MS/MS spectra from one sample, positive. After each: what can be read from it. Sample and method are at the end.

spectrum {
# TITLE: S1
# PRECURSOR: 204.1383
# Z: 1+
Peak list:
Masse 95.0494 Int. 4
Masse 98.0604 Int. 3
Masse 99.0684 Int. 18
Masse 105.0703 Int. 100 [C8H9+ (loss of C5H9NO)]
Masse 119.0858 Int. 6 [C9H11+ (loss of C4H7NO)]
Masse 126.0551 Int. 5
Masse 131.0855 Int. 5 [C10H11+ (loss of C3H7NO)]
Masse 134.1044 Int. 4
Masse 138.0551 Int. 8
Masse 143.0849 Int. 5
Masse 145.1013 Int. 30
Masse 157.1014 Int. 6 [C12H13+ (loss of CH5NO)]
Masse 159.0803 Int. 5 [C11H11O+ (loss of C2H7N)]
Masse 159.1169 Int. 24 [C12H15+ (loss of CH3NO)]
Masse 162.1005 Int. 8
Masse 169.1014 Int. 5 [C13H13+ (loss of H2O + NH3)]
Masse 187.1118 Int. 22 [C13H15O+ (loss of NH3)]
Masse 204.1382 Int. 38 [C13H18NO+ (precursor)]
}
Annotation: The ion is C13H18NO+. RT 482 s.

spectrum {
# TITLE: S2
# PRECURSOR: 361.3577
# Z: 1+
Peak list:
Masse 79.0549 Int. 6 [C6H7+]
Masse 81.0705 Int. 91 [C6H9+]
Masse 84.0814 Int. 9 [C5H10N+]
Masse 86.0970 Int. 3
Masse 93.0704 Int. 5 [C7H9+]
Masse 95.0860 Int. 24 [C7H11+]
Masse 107.0859 Int. 5 [C8H11+]
Masse 109.1016 Int. 5 [C8H13+]
Masse 121.1014 Int. 10
Masse 123.1170 Int. 3
Masse 137.1326 Int. 13 [C10H17+]
Masse 138.1278 Int. 6 [C9H16N+]
Masse 140.1435 Int. 28 [C9H18N+]
Masse 149.1326 Int. 5 [C11H17+]
Masse 157.1700 Int. 17 [C9H21N2+]
Masse 290.2843 Int. 14 [C20H36N+ (loss of C4H9N)]
Masse 344.3314 Int. 6 [C24H42N+ (loss of NH3)]
Masse 361.3578 Int. 100 [C24H45N2+ (precursor)]
}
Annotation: The ion is C24H45N2+. RT 484 s.

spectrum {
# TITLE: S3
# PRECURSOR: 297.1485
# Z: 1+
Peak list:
Masse 81.0706 Int. 5 [C6H9+]
Masse 93.0705 Int. 5 [C7H9+]
Masse 95.0859 Int. 5 [C7H11+]
Masse 107.0861 Int. 5 [C8H11+ (loss of C11H10O3)]
Masse 109.1016 Int. 5 [C8H13+ (loss of C11H8O3)]
Masse 119.0858 Int. 5 [C9H11+ (loss of C10H10O3)]
Masse 145.1014 Int. 6
Masse 155.1069 Int. 5 [C9H15O2+ (loss of C10H6O)]
Masse 156.1104 Int. 6
Masse 207.1375 Int. 6
Masse 209.1330 Int. 5 [C16H17+ (loss of C3H4O3)]
Masse 219.1365 Int. 5
Masse 233.1523 Int. 5
Masse 237.1275 Int. 100 [C17H17O+ (loss of C2H4O2)]
Masse 251.1423 Int. 5
Masse 251.1650 Int. 11
Masse 279.1372 Int. 21
Masse 297.1475 Int. 25 [C19H21O3+ (precursor)]
}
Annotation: The ion is C19H21O3+. RT 486 s.

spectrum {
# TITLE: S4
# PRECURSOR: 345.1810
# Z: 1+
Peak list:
Masse 81.0706 Int. 8 [C6H9+]
Masse 93.0705 Int. 8 [C7H9+]
Masse 107.0858 Int. 8 [C8H11+]
Masse 119.0859 Int. 8 [C9H11+]
Masse 135.0806 Int. 100 [C9H11O+]
Masse 157.1012 Int. 10 [C12H13+ (loss of C7H12N2O4)]
Masse 161.0964 Int. 8 [C11H13O+ (loss of C8H12N2O3)]
Masse 173.0960 Int. 10 [C12H13O+ (loss of C7H12N2O3)]
Masse 185.0963 Int. 16 [C13H13O+ (loss of C6H12N2O3)]
Masse 186.0997 Int. 16
Masse 234.1125 Int. 45 [C13H16NO3+ (loss of C6H9NO)]
Masse 239.1427 Int. 9
Masse 253.1583 Int. 9
Masse 281.1541 Int. 11
Masse 285.1489 Int. 9 [C18H21O3+ (loss of CH4N2O)]
Masse 299.1646 Int. 12
Masse 309.1501 Int. 8
Masse 327.1592 Int. 16
}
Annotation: The ion is C19H25N2O4+. RT 488 s.

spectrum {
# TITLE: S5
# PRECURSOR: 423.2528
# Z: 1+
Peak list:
Masse 81.0705 Int. 11 [C6H9+]
Masse 93.0704 Int. 13 [C7H9+]
Masse 105.0703 Int. 14 [C8H9+]
Masse 107.0859 Int. 13 [C8H11+]
Masse 119.0858 Int. 17 [C9H11+]
Masse 121.1014 Int. 10
Masse 131.0857 Int. 9 [C10H11+]
Masse 143.0856 Int. 12 [C11H11+]
Masse 145.1013 Int. 20
Masse 151.0755 Int. 16 [C9H11O2+]
Masse 157.1013 Int. 17 [C12H13+]
Masse 159.1169 Int. 11 [C12H15+]
Masse 165.0911 Int. 14 [C10H13O2+]
Masse 169.1012 Int. 11 [C13H13+]
Masse 171.1169 Int. 10 [C13H15+]
Masse 197.1326 Int. 14 [C15H17+]
Masse 221.1542 Int. 10 [C14H21O2+]
Masse 423.2536 Int. 100 [C27H35O4+ (precursor)]
}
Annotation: The ion is C27H35O4+. RT 489 s.

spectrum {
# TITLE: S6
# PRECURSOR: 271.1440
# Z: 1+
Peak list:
Masse 81.0705 Int. 10 [C6H9+ (loss of C10H10N2O2)]
Masse 105.0705 Int. 6 [C8H9+ (loss of C8H10N2O2)]
Masse 108.0812 Int. 7 [C7H10N+ (loss of C9H9NO2)]
Masse 119.0857 Int. 7 [C9H11+ (loss of C7H8N2O2)]
Masse 171.1166 Int. 8 [C13H15+ (loss of C3H4N2O2)]
Masse 183.1175 Int. 7 [C14H15+ (loss of C2H4N2O2)]
Masse 197.0826 Int. 8
Masse 198.1277 Int. 7 [C14H16N+ (loss of C2H3NO2)]
Masse 211.0965 Int. 13
Masse 214.1091 Int. 5
Masse 225.1278 Int. 7
Masse 226.1227 Int. 67 [C15H16NO+ (loss of CH3NO)]
Masse 228.1256 Int. 34 [C14H16N2O+•]
Masse 243.1500 Int. 35 [C15H19N2O+ (loss of CO)]
Masse 253.1261 Int. 8
Masse 253.1307 Int. 8
Masse 256.1206 Int. 22 [C15H16N2O2+•]
Masse 271.1435 Int. 100 [C16H19N2O2+ (precursor)]
}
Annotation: Ion C16H19N2O2+, likely [M+H]+ of C16H18N2O2; structure open. RT 489 s.

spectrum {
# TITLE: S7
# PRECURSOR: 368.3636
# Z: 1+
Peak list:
Masse 81.0705 Int. 55 [C6H9+]
Masse 95.0860 Int. 20 [C7H11+]
Masse 112.1125 Int. 20 [C7H14N+]
Masse 126.1279 Int. 15 [C8H16N+]
Masse 143.1544 Int. 25 [C8H19N2+]
Masse 155.1067 Int. 11
Masse 214.2281 Int. 19 [C12H28N3+ (loss of C10H18O)]
Masse 259.1698 Int. 11
Masse 287.1641 Int. 19
Masse 297.2898 Int. 19
Masse 305.1745 Int. 19
Masse 315.1588 Int. 14
Masse 319.1538 Int. 12
Masse 332.2594 Int. 17
Masse 333.1696 Int. 31
Masse 333.2065 Int. 12
Masse 351.1802 Int. 25
Masse 368.3636 Int. 100 [C22H46N3O+ (precursor)]
}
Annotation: The ion is C22H46N3O+. Another ion of the same compound would help confirm this. RT 499 s.

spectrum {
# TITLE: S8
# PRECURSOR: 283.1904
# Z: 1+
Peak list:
Masse 81.0705 Int. 22 [C6H9+]
Masse 83.0861 Int. 11 [C6H11+]
Masse 85.0655 Int. 17 [C5H9O+ (loss of C11H18O3)]
Masse 95.0861 Int. 11 [C7H11+ (loss of C9H16O4)]
Masse 105.0703 Int. 18 [C8H9+ (loss of C8H18O4)]
Masse 119.0858 Int. 13 [C9H11+ (loss of C7H16O4)]
Masse 121.1015 Int. 68
Masse 123.0807 Int. 11 [C8H11O+ (loss of C8H16O3)]
Masse 133.1013 Int. 11
Masse 145.1013 Int. 23
Masse 147.1169 Int. 100 [C11H15+ (loss of C5H12O4)]
Masse 167.1067 Int. 14 [C10H15O2+ (loss of C6H12O2)]
Masse 173.1326 Int. 12 [C13H17+ (loss of C3H10O4)]
Masse 181.1223 Int. 11 [C11H17O2+ (loss of C5H10O2)]
Masse 187.1483 Int. 14 [C14H19+ (loss of C2H8O4)]
Masse 205.1588 Int. 45 [C14H21O+ (loss of C2H6O3)]
Masse 219.1381 Int. 17 [C14H19O2+ (loss of C2H8O2)]
Masse 223.1693 Int. 70 [C14H23O2+ (loss of C2H4O2)]
}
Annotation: Ion C16H27O4+, likely [M+H]+ of C16H26O4; structure open. RT 500 s.

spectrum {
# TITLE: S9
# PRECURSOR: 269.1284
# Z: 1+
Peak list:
Masse 81.0705 Int. 4 [C6H9+ (loss of C10H8N2O2)]
Masse 95.0860 Int. 2 [C7H11+ (loss of C9H6N2O2)]
Masse 107.0859 Int. 3 [C8H11+ (loss of C8H6N2O2)]
Masse 109.0653 Int. 2 [C7H9O+ (loss of C9H8N2O)]
Masse 125.0966 Int. 3 [C8H13O+ (loss of C8H4N2O)]
Masse 145.1011 Int. 3
Masse 173.0962 Int. 2 [C12H13O+ (loss of C4H4N2O)]
Masse 212.0948 Int. 14 [C13H12N2O+•]
Masse 213.1031 Int. 8 [C13H13N2O+ (loss of C3H4O)]
Masse 223.1235 Int. 4 [C15H15N2+ (loss of CH2O2)]
Masse 225.1026 Int. 2 [C14H13N2O+ (loss of C2H4O)]
Masse 226.1102 Int. 3 [C14H14N2O+•]
Masse 240.0898 Int. 3 [C14H12N2O2+•]
Masse 240.1259 Int. 3 [C15H16N2O+•]
Masse 241.1337 Int. 7 [C15H17N2O+ (loss of CO)]
Masse 241.1589 Int. 3
Masse 254.1049 Int. 4 [C15H14N2O2+•]
Masse 269.1288 Int. 100 [C16H17N2O2+ (precursor)]
}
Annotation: Ion C16H17N2O2+, likely [M+H]+ of C16H16N2O2; structure open. RT 504 s.

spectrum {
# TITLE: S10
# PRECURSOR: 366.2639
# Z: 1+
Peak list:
Masse 81.0705 Int. 10 [C6H9+]
Masse 85.0290 Int. 100 [C4H5O2+]
Masse 93.0705 Int. 8 [C7H9+]
Masse 95.0861 Int. 11 [C7H11+]
Masse 107.0859 Int. 9 [C8H11+]
Masse 109.1016 Int. 8 [C8H13+]
Masse 121.1015 Int. 10
Masse 145.1013 Int. 5
Masse 163.1480 Int. 6 [C12H19+]
Masse 187.1485 Int. 6 [C14H19+ (loss of C7H17NO4)]
Masse 285.1846 Int. 7
Masse 303.1955 Int. 6
Masse 313.1794 Int. 7
Masse 331.1531 Int. 6
Masse 331.1903 Int. 15
Masse 349.1638 Int. 8
Masse 349.2012 Int. 9
Masse 366.2644 Int. 71 [C21H36NO4+ (precursor)]
}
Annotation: The ion is C21H36NO4+. Class: Fatty Acyls. RT 522 s.

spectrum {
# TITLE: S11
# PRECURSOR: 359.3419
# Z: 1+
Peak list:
Masse 79.0548 Int. 21 [C6H7+]
Masse 81.0705 Int. 100 [C6H9+]
Masse 89.1078 Int. 22 [C4H13N2+]
Masse 93.0704 Int. 50 [C7H9+]
Masse 95.0860 Int. 53 [C7H11+]
Masse 105.0703 Int. 48 [C8H9+]
Masse 107.0859 Int. 54 [C8H11+]
Masse 109.1015 Int. 55 [C8H13+]
Masse 119.0858 Int. 59 [C9H11+]
Masse 121.1015 Int. 37
Masse 133.1013 Int. 34
Masse 135.1169 Int. 20 [C10H15+]
Masse 145.1012 Int. 31
Masse 147.1168 Int. 31 [C11H15+]
Masse 159.1168 Int. 30 [C12H15+]
Masse 173.1326 Int. 20 [C13H17+ (loss of C11H26N2)]
Masse 342.3155 Int. 26
Masse 359.3420 Int. 77 [C24H43N2+ (precursor)]
}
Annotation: Ion C24H43N2+, likely [M+H]+ of C24H42N2; structure open. RT 524 s.

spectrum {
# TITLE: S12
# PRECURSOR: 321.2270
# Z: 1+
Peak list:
Masse 81.0704 Int. 8 [C6H9+]
Masse 93.0704 Int. 8 [C7H9+]
Masse 95.0862 Int. 10 [C7H11+]
Masse 107.0858 Int. 10 [C8H11+]
Masse 119.0857 Int. 10 [C9H11+]
Masse 133.1013 Int. 8
Masse 145.1010 Int. 8
Masse 159.1167 Int. 9 [C12H15+ (loss of C4H18O6)]
Masse 171.1380 Int. 100 [C10H19O2+ (loss of C6H14O4)]
Masse 173.1325 Int. 8 [C13H17+ (loss of C3H16O6)]
Masse 215.1427 Int. 8
Masse 257.1533 Int. 11
Masse 261.1492 Int. 10
Masse 275.1644 Int. 10
Masse 285.1486 Int. 11
Masse 285.1848 Int. 9
Masse 303.1591 Int. 19
Masse 303.1962 Int. 13
}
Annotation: Ion C16H33O6+, likely [M+H]+ of C16H32O6; structure open. RT 526 s.
Structure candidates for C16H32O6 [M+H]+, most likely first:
  2-[2-[2-(2-hydroxyethoxy)ethoxy]ethoxy]ethyl octanoate, CCCCCCCC(=O)OCCOCCOCCOCCO (0.24)
  not listed (0.76)

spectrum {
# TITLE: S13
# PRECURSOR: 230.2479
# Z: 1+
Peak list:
Masse 81.0703 Int. 4
Masse 83.0862 Int. 12 [C6H11+ (loss of C8H21NO)]
Masse 97.1017 Int. 7 [C7H13+ (loss of C7H19NO)]
Masse 107.0858 Int. 4
Masse 132.0894 Int. 3
Masse 135.1171 Int. 4
Masse 145.9716 Int. 3
Masse 147.8944 Int. 4
Masse 155.1645 Int. 3
Masse 212.2373 Int. 100 [C14H30N+ (loss of H2O)]
Masse 230.2481 Int. 33 [C14H32NO+ (precursor)]
}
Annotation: Ion C14H32NO+, likely [M+H]+ of C14H31NO; structure open. RT 546 s.

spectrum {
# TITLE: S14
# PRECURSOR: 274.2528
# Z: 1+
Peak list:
Masse 79.0549 Int. 6 [C6H7+ (loss of C13H25N)]
Masse 81.0705 Int. 100 [C6H9+ (loss of C13H23N)]
Masse 93.0704 Int. 5 [C7H9+ (loss of C12H23N)]
Masse 95.0860 Int. 27 [C7H11+ (loss of C12H21N)]
Masse 107.0860 Int. 5 [C8H11+ (loss of C11H21N)]
Masse 109.1014 Int. 6 [C8H13+ (loss of C11H19N)]
Masse 121.1015 Int. 11
Masse 123.1170 Int. 3
Masse 135.1170 Int. 3
Masse 137.1325 Int. 13 [C10H17+ (loss of C9H15N)]
Masse 149.1327 Int. 4
Masse 226.2527 Int. 3
Masse 236.1101 Int. 5
Masse 238.2530 Int. 2
Masse 256.1769 Int. 3
Masse 256.2635 Int. 15
Masse 274.2524 Int. 21 [C19H32N+ (precursor)]
}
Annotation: The ion is C19H32N+. RT 564 s.

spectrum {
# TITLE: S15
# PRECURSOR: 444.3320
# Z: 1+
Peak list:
Masse 81.0706 Int. 8 [C6H9+]
Masse 93.0704 Int. 6 [C7H9+]
Masse 95.0495 Int. 4 [C6H7O+]
Masse 95.0860 Int. 5 [C7H11+]
Masse 97.0654 Int. 6 [C6H9O+]
Masse 105.0701 Int. 6 [C8H9+]
Masse 107.0858 Int. 8 [C8H11+]
Masse 109.0652 Int. 7 [C7H9O+]
Masse 109.1014 Int. 4 [C8H13+]
Masse 119.0858 Int. 4 [C9H11+]
Masse 121.1014 Int. 6
Masse 124.1121 Int. 5 [C8H14N+]
Masse 135.0800 Int. 4 [C9H11O+]
Masse 171.1166 Int. 5 [C13H15+]
Masse 236.1496 Int. 15 [C10H22NO5+]
Masse 409.1977 Int. 5
Masse 427.2077 Int. 6
Masse 444.3309 Int. 100 [C24H46NO6+ (precursor)]
}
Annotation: Level 3: LDGTS 14:1 | C24H45NO6 | [M+H]+. RT 580 s.

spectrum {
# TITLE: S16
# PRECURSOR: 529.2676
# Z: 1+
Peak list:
Masse 81.0705 Int. 36 [C6H9+]
Masse 91.0547 Int. 27 [C7H7+]
Masse 93.0705 Int. 33 [C7H9+]
Masse 95.0860 Int. 50 [C7H11+]
Masse 105.0702 Int. 37 [C8H9+]
Masse 107.0860 Int. 25 [C8H11+]
Masse 109.1015 Int. 31 [C8H13+]
Masse 119.0858 Int. 30 [C9H11+]
Masse 121.1015 Int. 25
Masse 131.0856 Int. 32 [C10H11+]
Masse 133.1012 Int. 33
Masse 145.1012 Int. 29
Masse 159.1168 Int. 29 [C12H15+]
Masse 173.1330 Int. 24 [C13H17+]
Masse 211.2056 Int. 32 [C14H27O+]
Masse 216.1831 Int. 37
Masse 240.1835 Int. 23
Masse 285.2425 Int. 100 [C17H33O3+]
}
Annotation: The ion is C23H45O11S+. Another ion of the same compound would help confirm this. RT 583 s.

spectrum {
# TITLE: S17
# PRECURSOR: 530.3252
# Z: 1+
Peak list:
Masse 81.0706 Int. 46 [C6H9+]
Masse 93.0705 Int. 26 [C7H9+]
Masse 95.0497 Int. 24 [C6H7O+]
Masse 95.0860 Int. 39 [C7H11+]
Masse 97.0655 Int. 25 [C6H9O+]
Masse 104.1074 Int. 79 [C5H14NO+]
Masse 105.0704 Int. 27 [C8H9+]
Masse 107.0858 Int. 31 [C8H11+]
Masse 109.0653 Int. 28 [C7H9O+]
Masse 109.1015 Int. 25 [C8H13+]
Masse 119.0862 Int. 24 [C9H11+]
Masse 121.1013 Int. 32
Masse 133.1016 Int. 25
Masse 145.1012 Int. 41
Masse 157.1018 Int. 22 [C12H13+]
Masse 159.1170 Int. 32 [C12H15+]
Masse 173.1331 Int. 20 [C13H17+]
Masse 184.0733 Int. 100 [C5H15NO4P+]
}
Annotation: Lipid: LPC 19:4 (C27H48NO7P, [M+H]+). RT 589 s.

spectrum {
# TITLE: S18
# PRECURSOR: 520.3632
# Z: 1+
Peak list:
Masse 81.0706 Int. 14 [C6H9+]
Masse 91.0548 Int. 8 [C7H7+]
Masse 93.0703 Int. 16 [C7H9+]
Masse 95.0860 Int. 14 [C7H11+]
Masse 100.1127 Int. 8 [C6H14N+]
Masse 105.0704 Int. 10 [C8H9+]
Masse 107.0862 Int. 11 [C8H11+]
Masse 109.0651 Int. 8 [C7H9O+]
Masse 109.1015 Int. 9 [C8H13+]
Masse 119.0860 Int. 10 [C9H11+]
Masse 121.1016 Int. 11
Masse 123.0809 Int. 8 [C8H11O+]
Masse 133.1013 Int. 12
Masse 145.1015 Int. 8
Masse 147.1173 Int. 8 [C11H15+]
Masse 184.0732 Int. 17
Masse 236.1492 Int. 16 [C10H22NO5+]
Masse 520.3635 Int. 100 [C30H50NO6+ (precursor)]
}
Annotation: Level 3: LDGTS 20:5 | C30H49NO6 | [M+H]+. RT 592 s.

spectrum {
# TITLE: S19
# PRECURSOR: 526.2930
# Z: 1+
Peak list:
Masse 79.0550 Int. 10 [C6H7+]
Masse 81.0705 Int. 14 [C6H9+]
Masse 91.0549 Int. 14 [C7H7+]
Masse 93.0704 Int. 13 [C7H9+]
Masse 95.0861 Int. 11 [C7H11+]
Masse 102.0554 Int. 100 [C4H8NO2+]
Masse 105.0703 Int. 11 [C8H9+]
Masse 107.0860 Int. 11 [C8H11+]
Masse 109.1017 Int. 8 [C8H13+]
Masse 119.0857 Int. 12 [C9H11+]
Masse 120.0658 Int. 10 [C4H10NO3+]
Masse 121.1015 Int. 8
Masse 131.0860 Int. 10 [C10H11+]
Masse 133.1013 Int. 9
Masse 145.1015 Int. 10
Masse 184.0741 Int. 7 [C5H15NO4P+]
Masse 354.2796 Int. 8 [C24H36NO+ (loss of C3H9O6P)]
Masse 385.2739 Int. 37 [C25H37O3+ (loss of C2H8NO4P)]
}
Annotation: The ion is C27H45NO7P+. Class: Glycerophospholipids. RT 596 s.

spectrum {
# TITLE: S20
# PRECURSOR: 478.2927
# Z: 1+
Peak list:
Masse 79.0549 Int. 20 [C6H7+]
Masse 81.0706 Int. 53 [C6H9+]
Masse 93.0706 Int. 27 [C7H9+]
Masse 95.0499 Int. 24 [C6H7O+]
Masse 95.0861 Int. 54 [C7H11+]
Masse 104.1076 Int. 27
Masse 105.0704 Int. 19 [C8H9+]
Masse 107.0859 Int. 42 [C8H11+]
Masse 109.1016 Int. 38 [C8H13+]
Masse 119.0860 Int. 25 [C9H11+]
Masse 121.1017 Int. 28
Masse 123.0808 Int. 27 [C8H11O+]
Masse 133.1011 Int. 32
Masse 135.0809 Int. 18 [C9H11O+]
Masse 147.1174 Int. 19 [C11H15+]
Masse 159.1171 Int. 18 [C12H15+]
Masse 337.2741 Int. 100 [C21H37O3+ (loss of C2H8NO4P)]
Masse 460.2630 Int. 24
}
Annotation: Lipid: LPE 18:2 (C23H44NO7P, [M+H]+). The chain is known only by its carbons and double bonds. RT 601 s.

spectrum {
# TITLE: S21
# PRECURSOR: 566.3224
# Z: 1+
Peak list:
Masse 86.0970 Int. 22 [C5H12N+]
Masse 104.1074 Int. 73 [C5H14NO+]
Masse 125.0001 Int. 9
Masse 184.0735 Int. 100
Masse 507.2461 Int. 2
Masse 548.3138 Int. 3
Masse 566.3228 Int. 10 [C28H50NNaO7P+ (precursor)]
}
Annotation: The ion is C28H50NNaO7P+. Class: Glycerophospholipids. RT 603 s.

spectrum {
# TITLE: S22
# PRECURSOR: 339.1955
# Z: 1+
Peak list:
Masse 81.0705 Int. 20 [C6H9+]
Masse 91.0548 Int. 21 [C7H7+]
Masse 93.0706 Int. 21 [C7H9+]
Masse 95.0859 Int. 22 [C7H11+]
Masse 105.0704 Int. 24 [C8H9+]
Masse 107.0859 Int. 26 [C8H11+]
Masse 119.0858 Int. 27 [C9H11+]
Masse 131.0856 Int. 21 [C10H11+]
Masse 133.1014 Int. 61
Masse 143.0857 Int. 18 [C11H11+ (loss of C11H16O3)]
Masse 145.1011 Int. 20
Masse 157.1014 Int. 20 [C12H13+ (loss of C10H14O3)]
Masse 159.1170 Int. 21 [C12H15+ (loss of C10H12O3)]
Masse 169.1010 Int. 17
Masse 173.0957 Int. 22 [C12H13O+ (loss of C10H14O2)]
Masse 201.0914 Int. 20
Masse 321.1854 Int. 23 [C22H25O2+ (loss of H2O)]
Masse 339.1953 Int. 100 [C22H27O3+ (precursor)]
}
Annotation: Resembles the [M+H-H2O]+ spectrum of Walleminone (C=C1CC(O)C(O)C(C)C(=O)CC2C1CC2(C)C, m/z 235.1693); the precursor differs by +C7H4O. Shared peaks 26, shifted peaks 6. That gives C22H27O3+. Treat the relationship as a lead only. RT 610 s.

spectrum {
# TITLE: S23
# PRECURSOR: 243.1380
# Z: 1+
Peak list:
Masse 81.0705 Int. 10 [C6H9+ (loss of C10H10O2)]
Masse 95.0498 Int. 12 [C6H7O+ (loss of C10H12O)]
Masse 95.0862 Int. 14 [C7H11+ (loss of C9H8O2)]
Masse 105.0707 Int. 9 [C8H9+ (loss of C8H10O2)]
Masse 109.1020 Int. 9 [C8H13+ (loss of C8H6O2)]
Masse 119.0857 Int. 10 [C9H11+ (loss of C7H8O2)]
Masse 123.0444 Int. 69 [C7H7O2+ (loss of C9H12)]
Masse 133.1013 Int. 14
Masse 147.0807 Int. 9 [C10H11O+ (loss of C6H8O)]
Masse 157.1017 Int. 12 [C12H13+ (loss of C4H6O2)]
Masse 159.1173 Int. 9 [C12H15+ (loss of C4H4O2)]
Masse 169.1015 Int. 9 [C13H13+ (loss of C3H6O2)]
Masse 183.1166 Int. 12 [C14H15+ (loss of C2H4O2)]
Masse 197.1326 Int. 21 [C15H17+ (loss of CH2O2)]
Masse 201.1279 Int. 9 [C14H17O+ (loss of C2H2O)]
Masse 207.1386 Int. 16
Masse 225.1272 Int. 29 [C16H17O+ (loss of H2O)]
Masse 243.1384 Int. 100 [C16H19O2+ (precursor)]
}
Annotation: The ion is C16H19O2+. RT 611 s.

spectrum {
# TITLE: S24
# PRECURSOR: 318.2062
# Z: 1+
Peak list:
Masse 81.0706 Int. 4 [C6H9+]
Masse 85.0655 Int. 3
Masse 93.0702 Int. 4
Masse 95.0862 Int. 7 [C7H11+]
Masse 105.0703 Int. 4 [C8H9+]
Masse 107.0859 Int. 5 [C8H11+]
Masse 109.1017 Int. 6 [C8H13+]
Masse 119.0858 Int. 4 [C9H11+ (loss of C10H17NO3)]
Masse 145.1015 Int. 7
Masse 161.0962 Int. 10 [C11H13O+ (loss of C8H15NO2)]
Masse 175.1128 Int. 3
Masse 203.1068 Int. 6 [C13H15O2+ (loss of C6H13NO)]
Masse 206.0817 Int. 4 [C11H12NO3+ (loss of C8H16)]
Masse 262.1438 Int. 100 [C15H20NO3+ (loss of C4H8)]
Masse 282.3156 Int. 16
Masse 283.2060 Int. 4
Masse 300.2043 Int. 10
Masse 301.2170 Int. 7
}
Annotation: The ion is C19H28NO3+. RT 626 s.

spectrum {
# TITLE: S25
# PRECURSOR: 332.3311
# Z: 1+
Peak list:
Masse 91.0548 Int. 40 [C7H7+]
Masse 101.0601 Int. 1
Masse 111.0444 Int. 1
Masse 129.0550 Int. 2
Masse 147.0652 Int. 1
Masse 201.1122 Int. 1
Masse 202.1161 Int. 1
Masse 240.2686 Int. 25 [C16H34N+ (loss of C7H8)]
Masse 332.3313 Int. 100 [C23H42N+ (precursor)]
}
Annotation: The ion is C23H42N+. Class: Benzene and substituted derivatives. RT 627 s.

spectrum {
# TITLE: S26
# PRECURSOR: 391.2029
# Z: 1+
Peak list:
Masse 149.0235 Int. 23
Masse 167.0339 Int. 2
Masse 167.0553 Int. 3
Masse 223.0640 Int. 3
Masse 225.0428 Int. 5
Masse 225.0620 Int. 4
Masse 227.0404 Int. 6
Masse 251.0468 Int. 100 [C12H12O4P+ (loss of C10H20)]
Masse 301.0597 Int. 6
Masse 321.1251 Int. 35 [C17H22O4P+ (loss of C5H10)]
Masse 391.2014 Int. 14 [C22H32O4P+ (precursor)]
}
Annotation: Ion C22H32O4P+, likely [M+H]+ of C22H31O4P; structure open. Class: Organic phosphoric acids and derivatives. RT 628 s.

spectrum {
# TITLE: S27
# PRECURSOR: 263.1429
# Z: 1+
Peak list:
Masse 81.0706 Int. 21 [C6H9+ (loss of C13H10O)]
Masse 93.0705 Int. 15 [C7H9+ (loss of C12H10O)]
Masse 95.0860 Int. 24 [C7H11+ (loss of C12H8O)]
Masse 105.0704 Int. 16 [C8H9+ (loss of C11H10O)]
Masse 107.0860 Int. 19 [C8H11+ (loss of C11H8O)]
Masse 109.1017 Int. 26 [C8H13+ (loss of C11H6O)]
Masse 119.0861 Int. 17 [C9H11+ (loss of C10H8O)]
Masse 123.1172 Int. 16
Masse 133.1016 Int. 19
Masse 147.1172 Int. 16 [C11H15+ (loss of C8H4O)]
Masse 161.1333 Int. 16
Masse 171.0806 Int. 17 [C12H11O+ (loss of C7H8)]
Masse 171.1169 Int. 18 [C13H15+ (loss of C6H4O)]
Masse 189.1273 Int. 19
Masse 222.1210 Int. 16
Masse 230.1096 Int. 15 [C18H14+•]
Masse 245.1325 Int. 19 [C19H17+ (loss of H2O)]
Masse 263.1453 Int. 100 [C19H19O+ (precursor)]
}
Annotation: Tentative composition C19H19O+. RT 630 s.

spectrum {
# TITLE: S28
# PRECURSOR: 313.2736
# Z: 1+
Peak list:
Masse 81.0705 Int. 24 [C6H9+]
Masse 83.0862 Int. 16 [C6H11+]
Masse 85.1018 Int. 23 [C6H13+]
Masse 91.0549 Int. 9 [C7H7+]
Masse 93.0705 Int. 7 [C7H9+]
Masse 95.0860 Int. 36 [C7H11+]
Masse 97.1016 Int. 9 [C7H13+]
Masse 107.0859 Int. 6 [C8H11+]
Masse 109.1015 Int. 19 [C8H13+]
Masse 119.0859 Int. 7 [C9H11+ (loss of C10H26O3)]
Masse 123.1172 Int. 9 [C9H15+ (loss of C10H22O3)]
Masse 133.1013 Int. 38
Masse 159.1171 Int. 7 [C12H15+ (loss of C7H22O3)]
Masse 185.1327 Int. 7
Masse 225.1274 Int. 7
Masse 257.2478 Int. 9 [C16H33O2+ (loss of C3H4O)]
Masse 281.1898 Int. 8
Masse 313.2735 Int. 100 [C19H37O3+ (precursor)]
}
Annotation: The ion is C19H37O3+. RT 636 s.

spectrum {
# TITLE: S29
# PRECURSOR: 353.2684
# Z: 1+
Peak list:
Masse 81.0705 Int. 50 [C6H9+]
Masse 93.0705 Int. 37 [C7H9+]
Masse 95.0860 Int. 100 [C7H11+]
Masse 105.0702 Int. 32 [C8H9+]
Masse 107.0860 Int. 67 [C8H11+]
Masse 109.1015 Int. 66 [C8H13+]
Masse 119.0859 Int. 43 [C9H11+]
Masse 121.1015 Int. 58
Masse 123.1172 Int. 29 [C9H15+]
Masse 133.1015 Int. 61
Masse 135.1170 Int. 51 [C10H15+]
Masse 137.1326 Int. 46 [C10H17+]
Masse 147.1168 Int. 30 [C11H15+]
Masse 161.1327 Int. 56 [C12H17+ (loss of C9H20O4)]
Masse 167.1069 Int. 35 [C10H15O2+ (loss of C11H22O2)]
Masse 173.1327 Int. 32 [C13H17+ (loss of C8H20O4)]
Masse 317.2479 Int. 65 [C21H33O2+ (loss of 2 H2O)]
Masse 335.2596 Int. 59 [C21H35O3+ (loss of H2O)]
}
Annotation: Ion C21H37O4+, likely [M+H]+ of C21H36O4; structure open. RT 643 s.

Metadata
Source given for the study: environmental samples
Mass spectrometer: Q Exactive
Preparation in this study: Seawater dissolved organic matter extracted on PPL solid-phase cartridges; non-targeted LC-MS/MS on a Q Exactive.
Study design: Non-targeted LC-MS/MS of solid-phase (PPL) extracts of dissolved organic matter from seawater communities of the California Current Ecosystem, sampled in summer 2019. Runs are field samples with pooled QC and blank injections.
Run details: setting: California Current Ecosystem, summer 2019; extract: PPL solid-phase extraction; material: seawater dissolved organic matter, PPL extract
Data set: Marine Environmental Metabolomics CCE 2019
